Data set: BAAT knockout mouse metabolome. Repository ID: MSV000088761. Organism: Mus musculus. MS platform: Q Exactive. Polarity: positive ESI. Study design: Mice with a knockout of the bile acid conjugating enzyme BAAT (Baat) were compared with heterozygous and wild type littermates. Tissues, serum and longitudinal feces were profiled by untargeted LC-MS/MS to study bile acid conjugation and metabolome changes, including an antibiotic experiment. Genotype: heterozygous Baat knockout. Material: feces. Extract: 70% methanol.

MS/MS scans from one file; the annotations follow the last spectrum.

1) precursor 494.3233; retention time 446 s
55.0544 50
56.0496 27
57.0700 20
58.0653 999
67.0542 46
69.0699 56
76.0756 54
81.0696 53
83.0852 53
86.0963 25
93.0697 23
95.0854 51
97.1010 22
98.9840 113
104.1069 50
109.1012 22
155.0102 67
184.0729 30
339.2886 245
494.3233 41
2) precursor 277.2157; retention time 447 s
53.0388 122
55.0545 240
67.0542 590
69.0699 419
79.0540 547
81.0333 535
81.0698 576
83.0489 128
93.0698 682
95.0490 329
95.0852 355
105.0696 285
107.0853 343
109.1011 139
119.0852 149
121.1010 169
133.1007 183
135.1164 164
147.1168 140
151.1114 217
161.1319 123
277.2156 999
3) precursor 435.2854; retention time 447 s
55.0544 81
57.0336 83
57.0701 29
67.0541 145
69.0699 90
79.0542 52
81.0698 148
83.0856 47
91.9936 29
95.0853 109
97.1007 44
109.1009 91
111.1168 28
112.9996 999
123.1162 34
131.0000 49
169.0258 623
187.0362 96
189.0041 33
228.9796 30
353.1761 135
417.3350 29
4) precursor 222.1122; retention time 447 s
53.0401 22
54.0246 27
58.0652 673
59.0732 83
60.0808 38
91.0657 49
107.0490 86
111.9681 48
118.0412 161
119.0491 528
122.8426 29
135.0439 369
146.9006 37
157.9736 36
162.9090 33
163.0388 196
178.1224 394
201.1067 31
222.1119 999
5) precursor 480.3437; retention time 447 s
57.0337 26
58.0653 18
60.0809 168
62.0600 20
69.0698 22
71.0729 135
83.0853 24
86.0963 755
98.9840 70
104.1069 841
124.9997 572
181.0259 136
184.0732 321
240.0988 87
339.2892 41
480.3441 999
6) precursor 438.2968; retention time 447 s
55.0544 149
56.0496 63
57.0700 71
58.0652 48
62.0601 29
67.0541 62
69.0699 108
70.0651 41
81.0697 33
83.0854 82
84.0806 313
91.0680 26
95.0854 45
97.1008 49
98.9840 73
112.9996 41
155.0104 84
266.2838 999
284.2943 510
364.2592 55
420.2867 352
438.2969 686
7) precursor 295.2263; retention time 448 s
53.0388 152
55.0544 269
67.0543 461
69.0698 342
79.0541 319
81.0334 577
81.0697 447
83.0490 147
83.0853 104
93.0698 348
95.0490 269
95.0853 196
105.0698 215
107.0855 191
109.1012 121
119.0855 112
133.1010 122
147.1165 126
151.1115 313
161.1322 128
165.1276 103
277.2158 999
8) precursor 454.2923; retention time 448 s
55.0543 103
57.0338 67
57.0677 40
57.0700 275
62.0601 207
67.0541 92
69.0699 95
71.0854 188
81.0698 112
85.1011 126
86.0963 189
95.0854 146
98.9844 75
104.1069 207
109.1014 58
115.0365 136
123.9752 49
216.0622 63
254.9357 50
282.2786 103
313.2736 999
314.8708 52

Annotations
1 (494.3233): Likely formula C24H48NO7P ([M+H]+, ion C24H49NO7P+). Class: Glycerophospholipids. Confidence 0.96.
Ranked candidates for C24H48NO7P [M+H]+: CCCCCCCCC=CCCCCCCCC(=O)OCC(O)COP(=O)(O)OCCNC (in silico) 21%; something else 79%
Peak formulas, by exact mass: 55.0544 C4H7+; 58.0653 C3H8N+; 67.0542 C5H7+; 69.0699 C5H9+; 76.0756 C3H10NO+; 81.0696 C6H9+; 83.0852 C6H11+; 95.0854 C7H11+; 98.9840 H4O4P+; 104.1069 C5H14NO+; 155.0102 C3H8O5P+; 339.2886 C21H39O3+; 494.3233 precursor
2 (277.2157): Ion formula C18H29O2+; adduct and structure open. Confidence 1.00.
Peak formulas, by exact mass: 53.0388 C4H5+; 55.0545 C4H7+; 67.0542 C5H7+; 69.0699 C5H9+; 79.0540 C6H7+; 81.0333 C5H5O+; 81.0698 C6H9+; 83.0489 C5H7O+; 93.0698 C7H9+; 95.0490 C6H7O+; 95.0852 C7H11+; 105.0696 C8H9+; 107.0853 C8H11+; 109.1011 C8H13+; 119.0852 C9H11+; 121.1010 C9H13+; 133.1007 C10H13+; 135.1164 C10H15+; 147.1168 C11H15+; 151.1114 C10H15O+; 161.1319 C12H17+; 277.2156 precursor
3 (435.2854): Likely formula C22H43O6P ([M+H]+, ion C22H44O6P+). Confidence 0.97.
Ranked candidates for C22H43O6P [M+H]+: CCCCCCCCC=CCCCCCCC=COCC(O)COP(=O)(O)OC (in silico) 15%; something else 85%
Peak formulas, by exact mass: 55.0544 C4H7+; 57.0336 C3H5O+; 67.0541 C5H7+; 69.0699 C5H9+; 79.0542 C6H7+; 81.0698 C6H9+; 83.0856 C6H11+; 95.0853 C7H11+; 97.1007 C7H13+; 109.1009 C8H13+; 112.9996 CH6O4P+; 169.0258 C4H10O5P+; 187.0362 C4H12O6P+
4 (222.1122): Ion formula C12H16NO3+; adduct and structure open.
Peak formulas, by exact mass: 58.0652 C3H8N+; 60.0808 C3H10N+; 107.0490 C7H7O+; 118.0412 C8H6O+•; 119.0491 C8H7O+; 135.0439 C8H7O2+ (C4H9NO lost); 163.0388 C9H7O3+ (C3H9N lost); 178.1224 C11H16NO+ (CO2 lost); 222.1119 precursor
5 (480.3437): Ion formula C24H51NO6P+; adduct and structure open. Class: Glycerophospholipids. Confidence 1.00.
Peak formulas, by exact mass: 60.0809 C3H10N+; 86.0963 C5H12N+; 98.9840 H4O4P+; 104.1069 C5H14NO+; 124.9997 C2H6O4P+; 181.0259 C5H10O5P+; 184.0732 C5H15NO4P+; 240.0988 C8H19NO5P+; 339.2892 C21H39O3+; 480.3441 precursor
6 (438.2968): Level 3: C21H44NO6P | [M+H]+ | LPE O-16:1 or isomer.
Peak formulas, by exact mass: 81.0697 C6H9+; 83.0854 C6H11+; 84.0806 C5H10N+; 95.0854 C7H11+; 97.1008 C7H13+; 98.9840 H4O4P+; 155.0104 C3H8O5P+; 266.2838 C18H36N+; 284.2943 C18H38NO+; 364.2592 C18H39NO4P+ (C3H6O2 lost); 420.2867 C21H43NO5P+ (H2O lost); 438.2969 precursor
7 (295.2263): Ion formula C18H31O3+; adduct and structure open.
Peak formulas, by exact mass: 53.0388 C4H5+; 55.0544 C4H7+; 67.0543 C5H7+; 69.0698 C5H9+; 79.0541 C6H7+; 81.0334 C5H5O+; 81.0697 C6H9+; 83.0490 C5H7O+; 83.0853 C6H11+; 93.0698 C7H9+; 95.0490 C6H7O+; 95.0853 C7H11+; 105.0698 C8H9+; 107.0855 C8H11+; 109.1012 C8H13+; 119.0855 C9H11+; 133.1010 C10H13+; 147.1165 C11H15+; 151.1115 C10H15O+; 161.1322 C12H17+; 165.1276 C11H17O+; 277.2158 C18H29O2+ (H2O lost)
8 (454.2923): Level 3: LPE 16:0 | C21H44NO7P | [M+H]+. Branching and the place of the chain on the backbone are not determined.
Peak formulas, by exact mass: 55.0543 C4H7+; 57.0338 C3H5O+; 57.0700 C4H9+; 62.0601 C2H8NO+; 67.0541 C5H7+; 69.0699 C5H9+; 71.0854 C5H11+; 81.0698 C6H9+; 85.1011 C6H13+; 95.0854 C7H11+; 98.9844 H4O4P+; 109.1014 C8H13+; 216.0622 C5H15NO6P+; 282.2786 C18H36NO+; 313.2736 C19H37O3+
